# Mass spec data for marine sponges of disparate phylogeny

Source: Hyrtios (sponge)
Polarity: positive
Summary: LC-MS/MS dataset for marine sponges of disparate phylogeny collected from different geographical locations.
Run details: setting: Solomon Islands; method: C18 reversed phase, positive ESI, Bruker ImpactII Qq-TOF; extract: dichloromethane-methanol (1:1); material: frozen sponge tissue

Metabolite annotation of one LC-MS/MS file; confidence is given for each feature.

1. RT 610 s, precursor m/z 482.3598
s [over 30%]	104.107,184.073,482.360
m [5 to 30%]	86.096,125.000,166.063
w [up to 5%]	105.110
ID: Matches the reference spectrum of LPC O-16:0: C24H52NO6P, ion [M+H]+. (ether lysophosphatidylcholine).
Fragment ions: m/z 86.096 C5H12N+ | m/z 104.107 C5H14NO+ | m/z 125.000 C2H6O4P+ | m/z 166.063 C5H13NO3P+ | m/z 184.073 C5H15NO4P+ | m/z 482.360 C24H53NO6P+ precursor

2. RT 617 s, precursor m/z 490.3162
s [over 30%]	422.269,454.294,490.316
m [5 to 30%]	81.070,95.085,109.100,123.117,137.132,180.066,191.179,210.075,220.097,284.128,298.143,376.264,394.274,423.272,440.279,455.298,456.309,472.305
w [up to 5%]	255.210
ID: The ion is C28H44NO6+. Estimated probability 1.00.
Fragment ions: m/z 81.070 C6H9+ | m/z 95.085 C7H11+ | m/z 109.100 C8H13+ | m/z 123.117 C9H15+ | m/z 137.132 C10H17+ | m/z 180.066 C9H10NO3+ | m/z 210.075 C10H12NO4+ | m/z 220.097 C12H14NO3+ | m/z 255.210 C19H27+ | m/z 376.264 C26H34NO+ | m/z 394.274 C26H36NO2+ (loss of C2H8O4) | m/z 422.269 C27H36NO3+ (loss of CH8O3) | m/z 440.279 C27H38NO4+ (loss of CH6O2) | m/z 454.294 C28H40NO4+ (loss of 2 H2O) | m/z 472.305 C28H42NO5+ (loss of H2O) | m/z 490.316 C28H44NO6+ precursor

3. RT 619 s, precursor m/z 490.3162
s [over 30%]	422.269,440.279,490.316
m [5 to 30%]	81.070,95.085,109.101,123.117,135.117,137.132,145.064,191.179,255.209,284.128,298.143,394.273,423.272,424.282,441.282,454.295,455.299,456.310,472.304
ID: The ion is C28H44NO6+. Estimated probability 1.00.
Fragment ions: m/z 81.070 C6H9+ | m/z 95.085 C7H11+ | m/z 109.101 C8H13+ | m/z 123.117 C9H15+ | m/z 135.117 C10H15+ | m/z 137.132 C10H17+ | m/z 145.064 C10H9O+ | m/z 255.209 C19H27+ | m/z 394.273 C26H36NO2+ (loss of C2H8O4) | m/z 422.269 C27H36NO3+ (loss of CH8O3) | m/z 424.282 C27H38NO3+ (loss of CH6O3) | m/z 440.279 C27H38NO4+ (loss of CH6O2) | m/z 454.295 C28H40NO4+ (loss of 2 H2O) | m/z 472.304 C28H42NO5+ (loss of H2O) | m/z 490.316 C28H44NO6+ precursor

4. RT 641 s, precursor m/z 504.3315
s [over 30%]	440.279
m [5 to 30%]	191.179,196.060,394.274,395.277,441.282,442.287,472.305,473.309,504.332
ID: Likely formula C29H45NO6 ([M+H]+, ion C29H46NO6+). Estimated probability 0.98.
Fragment ions: m/z 196.060 C9H10NO4+ | m/z 394.274 C26H36NO2+ | m/z 440.279 C27H38NO4+ (loss of C2H8O2) | m/z 472.305 C28H42NO5+ (loss of CH4O) | m/z 504.332 C29H46NO6+ precursor

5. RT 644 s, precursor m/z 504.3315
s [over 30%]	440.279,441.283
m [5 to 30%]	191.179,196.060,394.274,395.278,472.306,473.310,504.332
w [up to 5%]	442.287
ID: Likely formula C29H45NO6 ([M+H]+, ion C29H46NO6+). Estimated probability 0.98.
Fragment ions: m/z 196.060 C9H10NO4+ | m/z 394.274 C26H36NO2+ | m/z 440.279 C27H38NO4+ (loss of C2H8O2) | m/z 472.306 C28H42NO5+ (loss of CH4O) | m/z 504.332 C29H46NO6+ precursor

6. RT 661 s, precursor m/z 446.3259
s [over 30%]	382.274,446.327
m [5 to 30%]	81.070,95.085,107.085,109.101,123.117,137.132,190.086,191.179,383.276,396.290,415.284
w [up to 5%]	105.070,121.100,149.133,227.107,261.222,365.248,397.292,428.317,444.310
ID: The ion is C27H44NO4+. Estimated probability 1.00.
Fragment ions: m/z 81.070 C6H9+ | m/z 95.085 C7H11+ | m/z 105.070 C8H9+ | m/z 107.085 C8H11+ | m/z 109.101 C8H13+ | m/z 121.100 C9H13+ | m/z 123.117 C9H15+ | m/z 137.132 C10H17+ | m/z 149.133 C11H17+ | m/z 190.086 C11H12NO2+ | m/z 227.107 C15H15O2+ | m/z 261.222 C18H29O+ | m/z 365.248 C25H33O2+ (loss of C2H11NO2) | m/z 382.274 C25H36NO2+ (loss of C2H8O2) | m/z 396.290 C26H38NO2+ (loss of CH6O2) | m/z 415.284 C26H39O4+ (loss of CH5N) | m/z 428.317 C27H42NO3+ (loss of H2O) | m/z 446.327 C27H44NO4+ precursor

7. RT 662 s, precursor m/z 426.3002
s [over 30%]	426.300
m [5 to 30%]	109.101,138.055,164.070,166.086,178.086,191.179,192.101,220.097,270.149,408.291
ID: Likely formula C27H39NO3 ([M+H]+, ion C27H40NO3+). Estimated probability 0.78.
Fragment ions: m/z 109.101 C8H13+ | m/z 138.055 C7H8NO2+ | m/z 164.070 C9H10NO2+ | m/z 166.086 C9H12NO2+ | m/z 178.086 C10H12NO2+ | m/z 192.101 C11H14NO2+ | m/z 220.097 C12H14NO3+ | m/z 270.149 C17H20NO2+ | m/z 408.291 C27H38NO2+ (loss of H2O) | m/z 426.300 C27H40NO3+ precursor

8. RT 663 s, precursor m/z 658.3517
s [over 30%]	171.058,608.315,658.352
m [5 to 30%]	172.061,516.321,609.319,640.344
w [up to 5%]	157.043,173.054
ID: C33H46F2N7O5+ fits the precursor and fragments; [M+H]+ of C33H45F2N7O5. Structure not assigned.
Fragment ions: m/z 157.043 C3H7F2N2O3+ | m/z 171.058 C4H9F2N2O3+ | m/z 608.315 C32H40F2N7O3+ (loss of CH6O2) | m/z 640.344 C33H44F2N7O4+ (loss of H2O) | m/z 658.352 C33H46F2N7O5+ precursor
